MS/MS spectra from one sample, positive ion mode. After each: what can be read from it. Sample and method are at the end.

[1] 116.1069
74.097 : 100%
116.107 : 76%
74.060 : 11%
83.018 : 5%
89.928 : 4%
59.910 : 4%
The ion is C6H14NO+. Class: Carboxylic acids and derivatives. Estimated probability 1.00. It comes off at 700 s.
Assigned peaks: 116.107: precursor | 74.097: C4H12N+ loss of C2H2O | 74.060: C3H8NO+ loss of C3H6

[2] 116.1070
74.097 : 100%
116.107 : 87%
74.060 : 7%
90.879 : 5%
The ion is C6H14NO+. Class: Carboxylic acids and derivatives. Estimated probability 1.00. It comes off at 674 s.
Assigned peaks: 116.107: precursor | 74.097: C4H12N+ loss of C2H2O | 74.060: C3H8NO+ loss of C3H6

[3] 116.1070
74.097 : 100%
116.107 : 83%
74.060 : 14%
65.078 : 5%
The ion is C6H14NO+. Class: Carboxylic acids and derivatives. Estimated probability 1.00. It comes off at 606 s.
Assigned peaks: 116.107: precursor | 74.097: C4H12N+ loss of C2H2O | 74.060: C3H8NO+ loss of C3H6

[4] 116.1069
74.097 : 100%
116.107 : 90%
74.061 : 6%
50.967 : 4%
The ion is C6H14NO+. Class: Carboxylic acids and derivatives. Estimated probability 1.00. It comes off at 629 s.
Assigned peaks: 116.107: precursor | 74.097: C4H12N+ loss of C2H2O | 74.061: C3H8NO+ loss of C3H6

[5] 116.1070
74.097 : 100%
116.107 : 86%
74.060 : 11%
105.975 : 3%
The ion is C6H14NO+. Class: Carboxylic acids and derivatives. Estimated probability 0.99. It comes off at 567 s.
Assigned peaks: 116.107: precursor | 74.097: C4H12N+ loss of C2H2O | 74.060: C3H8NO+ loss of C3H6

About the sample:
Mass spectrometer: Q Exactive
Method: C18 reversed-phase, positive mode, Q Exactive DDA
Run type: blank
Dataset: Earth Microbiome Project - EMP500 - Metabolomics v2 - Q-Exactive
